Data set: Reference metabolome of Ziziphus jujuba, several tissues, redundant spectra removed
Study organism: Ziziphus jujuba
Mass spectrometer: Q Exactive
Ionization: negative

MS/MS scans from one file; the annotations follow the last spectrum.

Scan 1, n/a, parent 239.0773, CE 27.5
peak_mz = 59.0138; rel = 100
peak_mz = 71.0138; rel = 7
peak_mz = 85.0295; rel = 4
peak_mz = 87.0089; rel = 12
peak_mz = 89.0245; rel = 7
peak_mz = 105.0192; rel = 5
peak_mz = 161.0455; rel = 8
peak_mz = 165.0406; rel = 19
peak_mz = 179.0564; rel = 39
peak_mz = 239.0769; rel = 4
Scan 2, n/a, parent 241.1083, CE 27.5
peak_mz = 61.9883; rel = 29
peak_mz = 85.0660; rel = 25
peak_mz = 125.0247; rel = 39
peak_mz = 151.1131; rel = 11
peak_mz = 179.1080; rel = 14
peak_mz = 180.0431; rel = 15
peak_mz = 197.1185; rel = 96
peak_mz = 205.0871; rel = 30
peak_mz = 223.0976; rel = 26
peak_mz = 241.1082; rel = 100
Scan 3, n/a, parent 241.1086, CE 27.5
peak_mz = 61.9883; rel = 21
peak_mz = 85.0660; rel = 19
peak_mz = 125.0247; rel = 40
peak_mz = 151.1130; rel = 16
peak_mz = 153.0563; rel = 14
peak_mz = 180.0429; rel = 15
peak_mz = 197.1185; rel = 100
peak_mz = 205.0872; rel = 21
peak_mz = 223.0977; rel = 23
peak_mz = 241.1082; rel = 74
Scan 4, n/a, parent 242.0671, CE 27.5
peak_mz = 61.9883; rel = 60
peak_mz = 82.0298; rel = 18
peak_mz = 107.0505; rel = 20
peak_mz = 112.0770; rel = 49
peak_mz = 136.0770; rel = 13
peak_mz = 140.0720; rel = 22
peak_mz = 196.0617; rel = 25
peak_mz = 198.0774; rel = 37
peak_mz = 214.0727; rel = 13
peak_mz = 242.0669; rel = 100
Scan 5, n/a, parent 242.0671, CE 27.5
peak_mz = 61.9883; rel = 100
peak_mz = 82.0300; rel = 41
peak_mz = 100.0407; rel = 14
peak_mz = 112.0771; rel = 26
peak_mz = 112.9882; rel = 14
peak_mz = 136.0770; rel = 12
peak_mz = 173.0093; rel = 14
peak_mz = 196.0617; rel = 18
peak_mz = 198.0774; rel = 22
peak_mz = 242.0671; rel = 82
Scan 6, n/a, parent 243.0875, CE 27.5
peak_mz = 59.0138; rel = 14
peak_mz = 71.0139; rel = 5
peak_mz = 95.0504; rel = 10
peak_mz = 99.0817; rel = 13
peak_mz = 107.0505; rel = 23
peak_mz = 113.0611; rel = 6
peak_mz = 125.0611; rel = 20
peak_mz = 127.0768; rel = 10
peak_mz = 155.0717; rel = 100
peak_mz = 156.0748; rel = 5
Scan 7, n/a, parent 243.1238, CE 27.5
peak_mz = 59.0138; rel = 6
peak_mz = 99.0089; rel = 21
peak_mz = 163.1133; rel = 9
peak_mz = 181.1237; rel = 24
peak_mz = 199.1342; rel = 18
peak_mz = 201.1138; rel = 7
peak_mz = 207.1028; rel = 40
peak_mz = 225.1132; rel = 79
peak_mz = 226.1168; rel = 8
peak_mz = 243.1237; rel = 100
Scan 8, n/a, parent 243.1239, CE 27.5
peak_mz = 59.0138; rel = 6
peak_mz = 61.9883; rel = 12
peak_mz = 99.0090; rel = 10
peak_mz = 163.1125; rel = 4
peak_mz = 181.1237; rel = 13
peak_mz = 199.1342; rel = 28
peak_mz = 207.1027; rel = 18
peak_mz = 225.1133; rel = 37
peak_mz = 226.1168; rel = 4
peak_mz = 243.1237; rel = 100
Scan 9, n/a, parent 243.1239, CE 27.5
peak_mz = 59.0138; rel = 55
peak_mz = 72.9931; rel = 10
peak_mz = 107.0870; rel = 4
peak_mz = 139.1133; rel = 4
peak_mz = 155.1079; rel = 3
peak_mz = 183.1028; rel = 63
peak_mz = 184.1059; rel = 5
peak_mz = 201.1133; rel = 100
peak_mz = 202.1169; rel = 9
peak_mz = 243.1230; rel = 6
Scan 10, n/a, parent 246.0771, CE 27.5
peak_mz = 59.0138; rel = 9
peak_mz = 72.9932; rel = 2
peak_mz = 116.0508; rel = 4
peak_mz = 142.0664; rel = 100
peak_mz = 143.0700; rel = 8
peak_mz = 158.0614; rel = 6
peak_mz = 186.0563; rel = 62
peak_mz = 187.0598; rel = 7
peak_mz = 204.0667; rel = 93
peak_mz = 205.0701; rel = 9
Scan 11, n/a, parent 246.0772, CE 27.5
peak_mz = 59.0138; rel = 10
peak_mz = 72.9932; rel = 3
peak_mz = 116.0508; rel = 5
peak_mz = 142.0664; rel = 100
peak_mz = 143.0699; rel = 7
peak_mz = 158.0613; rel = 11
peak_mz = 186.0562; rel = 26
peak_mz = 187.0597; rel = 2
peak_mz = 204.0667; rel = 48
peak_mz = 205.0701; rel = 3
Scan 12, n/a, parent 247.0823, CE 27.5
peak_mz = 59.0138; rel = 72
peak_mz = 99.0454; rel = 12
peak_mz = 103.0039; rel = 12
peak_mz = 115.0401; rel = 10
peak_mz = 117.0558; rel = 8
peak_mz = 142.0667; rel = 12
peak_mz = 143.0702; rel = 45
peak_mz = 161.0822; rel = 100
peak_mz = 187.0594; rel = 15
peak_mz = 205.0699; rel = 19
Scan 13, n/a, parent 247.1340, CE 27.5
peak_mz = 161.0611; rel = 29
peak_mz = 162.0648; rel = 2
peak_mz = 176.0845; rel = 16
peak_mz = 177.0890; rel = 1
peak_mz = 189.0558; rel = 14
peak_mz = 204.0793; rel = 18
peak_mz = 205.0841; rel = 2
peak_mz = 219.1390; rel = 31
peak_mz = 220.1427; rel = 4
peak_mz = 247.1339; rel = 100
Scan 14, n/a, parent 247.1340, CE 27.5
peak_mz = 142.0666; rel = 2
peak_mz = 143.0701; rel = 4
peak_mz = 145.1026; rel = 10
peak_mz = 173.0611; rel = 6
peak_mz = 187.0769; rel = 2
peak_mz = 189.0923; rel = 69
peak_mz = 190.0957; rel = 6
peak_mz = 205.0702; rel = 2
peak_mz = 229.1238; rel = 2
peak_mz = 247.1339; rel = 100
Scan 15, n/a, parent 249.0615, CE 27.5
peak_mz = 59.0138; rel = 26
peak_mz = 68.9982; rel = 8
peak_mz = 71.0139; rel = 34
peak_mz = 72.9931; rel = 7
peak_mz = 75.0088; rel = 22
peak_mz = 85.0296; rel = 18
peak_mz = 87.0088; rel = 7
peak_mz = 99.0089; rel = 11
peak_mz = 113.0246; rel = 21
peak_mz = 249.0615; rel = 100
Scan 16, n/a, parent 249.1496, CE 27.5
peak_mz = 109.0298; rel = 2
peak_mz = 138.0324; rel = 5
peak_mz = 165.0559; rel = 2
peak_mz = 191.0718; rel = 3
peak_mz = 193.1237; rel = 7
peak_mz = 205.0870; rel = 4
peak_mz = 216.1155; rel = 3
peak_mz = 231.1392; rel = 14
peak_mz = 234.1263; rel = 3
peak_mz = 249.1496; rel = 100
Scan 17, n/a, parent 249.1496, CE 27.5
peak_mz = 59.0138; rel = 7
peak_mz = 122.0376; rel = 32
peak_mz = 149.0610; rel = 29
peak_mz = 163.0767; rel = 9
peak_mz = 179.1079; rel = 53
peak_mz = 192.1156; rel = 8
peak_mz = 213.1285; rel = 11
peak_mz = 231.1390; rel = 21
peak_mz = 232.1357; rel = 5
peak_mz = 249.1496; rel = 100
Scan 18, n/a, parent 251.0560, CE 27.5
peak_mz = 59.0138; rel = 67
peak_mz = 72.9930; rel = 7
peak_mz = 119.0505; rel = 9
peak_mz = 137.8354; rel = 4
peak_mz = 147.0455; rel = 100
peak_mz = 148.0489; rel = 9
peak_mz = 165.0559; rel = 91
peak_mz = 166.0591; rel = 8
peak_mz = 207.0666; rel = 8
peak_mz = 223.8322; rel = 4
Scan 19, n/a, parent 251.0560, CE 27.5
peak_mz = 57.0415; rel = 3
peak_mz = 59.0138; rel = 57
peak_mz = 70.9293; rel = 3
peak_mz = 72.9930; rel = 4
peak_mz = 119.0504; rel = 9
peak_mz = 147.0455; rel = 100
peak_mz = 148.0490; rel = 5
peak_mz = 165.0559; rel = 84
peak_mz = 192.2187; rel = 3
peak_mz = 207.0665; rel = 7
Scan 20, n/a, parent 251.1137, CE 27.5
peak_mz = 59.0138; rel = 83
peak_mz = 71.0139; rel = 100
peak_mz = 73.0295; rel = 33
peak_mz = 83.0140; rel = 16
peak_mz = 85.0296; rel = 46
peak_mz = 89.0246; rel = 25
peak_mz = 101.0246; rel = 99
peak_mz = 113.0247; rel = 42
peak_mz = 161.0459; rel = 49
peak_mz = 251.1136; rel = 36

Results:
1 (239.0773): Composition C8H15O8-; not identified further. (p = 1.00).
Fragment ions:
59.0138: C2H3O2- (C6H12O6 lost)
71.0138: C3H3O2- (C5H12O6 lost)
85.0295: C4H5O2- (C4H10O6 lost)
87.0089: C3H3O3- (C5H12O5 lost)
89.0245: C3H5O3- (C5H10O5 lost)
105.0192: C3H5O4- (C5H10O4 lost)
161.0455: C6H9O5- (C2H6O3 lost)
165.0406: C5H9O6- (C3H6O2 lost)
179.0564: C6H11O6- (C2H4O2 lost)
239.0769: C8H15O8- precursor
2 (241.1083): Composition C12H17O5-; not identified further. (p = 0.95).
Fragment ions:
85.0660: C5H9O- (C7H8O4 lost)
125.0247: C6H5O3- (C6H12O2 lost)
151.1131: C10H15O- (C2H2O4 lost)
179.1080: C11H15O2- (CH2O3 lost)
180.0431: C9H8O4-•
197.1185: C11H17O3- (CO2 lost)
205.0871: C12H13O3- (2 H2O lost)
223.0976: C12H15O4- (H2O lost)
241.1082: C12H17O5- precursor
3 (241.1086): Composition C12H17O5-; not identified further. (p = 0.95).
Fragment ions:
85.0660: C5H9O- (C7H8O4 lost)
125.0247: C6H5O3- (C6H12O2 lost)
151.1130: C10H15O- (C2H2O4 lost)
153.0563: C8H9O3- (C4H8O2 lost)
180.0429: C9H8O4-•
197.1185: C11H17O3- (CO2 lost)
205.0872: C12H13O3- (2 H2O lost)
223.0977: C12H15O4- (H2O lost)
241.1082: C12H17O5- precursor
4 (242.0671): Composition C10H12NO6-; not identified further.
Fragment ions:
82.0298: C4H4NO- (C6H8O5 lost)
107.0505: C7H7O- (C3H5NO5 lost)
112.0770: C6H10NO- (C4H2O5 lost)
136.0770: C8H10NO- (C2H2O5 lost)
140.0720: C7H10NO2- (C3H2O4 lost)
196.0617: C9H10NO4- (CH2O2 lost)
198.0774: C9H12NO4- (CO2 lost)
214.0727: C9H12NO5- (CO lost)
242.0669: C10H12NO6- precursor
5 (242.0671): Best ion formula, uncertain: C10H12NO6-. (p = 0.83).
Fragment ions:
82.0300: C4H4NO- (C6H8O5 lost)
100.0407: C4H6NO2- (C6H6O4 lost)
112.0771: C6H10NO- (C4H2O5 lost)
112.9882: C4HO4- (C6H11NO2 lost)
136.0770: C8H10NO- (C2H2O5 lost)
173.0093: C6H5O6- (C4H7N lost)
196.0617: C9H10NO4- (CH2O2 lost)
198.0774: C9H12NO4- (CO2 lost)
242.0671: C10H12NO6- precursor
6 (243.0875): Composition C11H15O6-; not identified further. (p = 1.00).
Fragment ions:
59.0138: C2H3O2- (C9H12O4 lost)
71.0139: C3H3O2- (C8H12O4 lost)
95.0504: C6H7O- (C5H8O5 lost)
99.0817: C6H11O- (C5H4O5 lost)
107.0505: C7H7O- (C4H8O5 lost)
113.0611: C6H9O2- (C5H6O4 lost)
125.0611: C7H9O2- (C4H6O4 lost)
127.0768: C7H11O2- (C4H4O4 lost)
155.0717: C8H11O3- (C3H4O3 lost)
7 (243.1238): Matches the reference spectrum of 4-Oxododecanedioic acid. Formula C12H20O5, ion [M-H]-, structure O=C(O)CCCCCCCC(=O)CCC(=O)O.
Fragment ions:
59.0138: C2H3O2- acetate or sugar cross-ring ion
99.0089: C4H3O3- from *C(=O)CCC(=O)O
163.1133: C11H15O- (CH4O4 lost)
181.1237: C11H17O2- (CH2O3 lost)
199.1342: C11H19O3- (CO2 lost)
201.1138: C10H17O4- (C2H2O lost)
207.1028: C12H15O3- (2 H2O lost)
225.1132: C12H17O4- (H2O lost)
243.1237: C12H19O5- precursor
8 (243.1239): Formula C12H20O5, ion [M-H]-. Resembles 4-Oxododecanedioic acid (O=C(O)CCC(=O)CCCCCCCC(=O)O) but not peak for peak; possibly an isomer. Class: Keto acids and derivatives.
Fragment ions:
59.0138: C2H3O2- (C10H16O3 lost)
99.0090: C4H3O3- (C8H16O2 lost)
163.1125: C11H15O- (CH4O4 lost)
181.1237: C11H17O2- (CH2O3 lost)
199.1342: C11H19O3- (CO2 lost)
207.1027: C12H15O3- (2 H2O lost)
225.1133: C12H17O4- (H2O lost)
243.1237: C12H19O5- precursor
9 (243.1239): Composition C12H19O5-; not identified further.
Fragment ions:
59.0138: C2H3O2- (C10H16O3 lost)
72.9931: C2HO3- (C10H18O2 lost)
183.1028: C10H15O3- (C2H4O2 lost)
201.1133: C10H17O4- (C2H2O lost)
243.1230: C12H19O5- precursor
10 (246.0771): Composition C13H12NO4-; not identified further. Class: Indoles and derivatives. (p = 1.00).
Fragment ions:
59.0138: C2H3O2- (C11H9NO2 lost)
142.0664: C10H8N- (C3H4O4 lost)
158.0614: C10H8NO- (C3H4O3 lost)
186.0563: C11H8NO2- (C2H4O2 lost)
204.0667: C11H10NO3- (C2H2O lost)
11 (246.0772): Composition C13H12NO4-; not identified further. Class: Indoles and derivatives.
Fragment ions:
59.0138: C2H3O2- (C11H9NO2 lost)
116.0508: C8H6N- (C5H6O4 lost)
142.0664: C10H8N- (C3H4O4 lost)
158.0613: C10H8NO- (C3H4O3 lost)
186.0562: C11H8NO2- (C2H4O2 lost)
204.0667: C11H10NO3- (C2H2O lost)
12 (247.0823): Composition C10H15O7-; not identified further. (p = 0.99).
Fragment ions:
59.0138: C2H3O2- (C8H12O5 lost)
99.0454: C5H7O2- (C5H8O5 lost)
103.0039: C3H3O4- (C7H12O3 lost)
115.0401: C5H7O3- (C5H8O4 lost)
117.0558: C5H9O3- (C5H6O4 lost)
161.0822: C7H13O4- (C3H2O3 lost)
13 (247.1340): Composition C15H19O3-; not identified further. Class: Prenol lipids.
Fragment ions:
161.0611: C10H9O2- (C5H10O lost)
176.0845: C11H12O2-•
189.0558: C11H9O3- (C4H10 lost)
204.0793: C12H12O3-•
219.1390: C14H19O2- (CO lost)
247.1339: C15H19O3- precursor
14 (247.1340): Composition C15H19O3-; not identified further. (p = 1.00).
Fragment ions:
145.1026: C11H13- (C4H6O3 lost)
173.0611: C11H9O2- (C4H10O lost)
189.0923: C12H13O2- (C3H6O lost)
247.1339: C15H19O3- precursor
15 (249.0615): Ion C9H13O8-, likely [M-H]- of C9H14O8; structure open. (p = 0.97).
Fragment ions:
59.0138: C2H3O2- (C7H10O6 lost)
68.9982: C3HO2- (C6H12O6 lost)
71.0139: C3H3O2- (C6H10O6 lost)
72.9931: C2HO3- (C7H12O5 lost)
75.0088: C2H3O3- (C7H10O5 lost)
85.0296: C4H5O2- (C5H8O6 lost)
87.0088: C3H3O3- (C6H10O5 lost)
99.0089: C4H3O3- (C5H10O5 lost)
113.0246: C5H5O3- (C4H8O5 lost)
249.0615: C9H13O8- precursor
16 (249.1496): Composition C15H21O3-; not identified further. (p = 1.00).
Fragment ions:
109.0298: C6H5O2- (C9H16O lost)
138.0324: C7H6O3-•
165.0559: C9H9O3- (C6H12 lost)
191.0718: C11H11O3- (C4H10 lost)
193.1237: C12H17O2- (C3H4O lost)
205.0870: C12H13O3- (C3H8 lost)
216.1155: C14H16O2-•
231.1392: C15H19O2- (H2O lost)
234.1263: C14H18O3-•
249.1496: C15H21O3- precursor
17 (249.1496): Composition C15H21O3-; not identified further.
Fragment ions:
59.0138: C2H3O2- (C13H18O lost)
122.0376: C7H6O2-•
149.0610: C9H9O2- (C6H12O lost)
163.0767: C10H11O2- (C5H10O lost)
179.1079: C11H15O2- (C4H6O lost)
192.1156: C12H16O2-•
213.1285: C15H17O- (2 H2O lost)
231.1390: C15H19O2- (H2O lost)
249.1496: C15H21O3- precursor
18 (251.0560): Ion C12H11O6-, likely [M-H]- of C12H12O6; structure open. (p = 0.99).
Fragment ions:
59.0138: C2H3O2- (C10H8O4 lost)
72.9930: C2HO3- (C10H10O3 lost)
119.0505: C8H7O- (C4H4O5 lost)
147.0455: C9H7O2- (C3H4O4 lost)
165.0559: C9H9O3- (C3H2O3 lost)
207.0666: C11H11O4- (CO2 lost)
19 (251.0560): Ion C12H11O6-, likely [M-H]- of C12H12O6; structure open. (p = 0.99).
Fragment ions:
59.0138: C2H3O2- (C10H8O4 lost)
72.9930: C2HO3- (C10H10O3 lost)
119.0504: C8H7O- (C4H4O5 lost)
147.0455: C9H7O2- (C3H4O4 lost)
165.0559: C9H9O3- (C3H2O3 lost)
207.0665: C11H11O4- (CO2 lost)
20 (251.1137): Ion C10H19O7-, likely [M-H]- of C10H20O7; structure open.
Fragment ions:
59.0138: C2H3O2- (C8H16O5 lost)
71.0139: C3H3O2- (C7H16O5 lost)
73.0295: C3H5O2- (C7H14O5 lost)
83.0140: C4H3O2- (C6H16O5 lost)
85.0296: C4H5O2- (C6H14O5 lost)
89.0246: C3H5O3- (C7H14O4 lost)
101.0246: C4H5O3- (C6H14O4 lost)
113.0247: C5H5O3- (C5H14O4 lost)
161.0459: C6H9O5- (C4H10O2 lost)
251.1136: C10H19O7- precursor
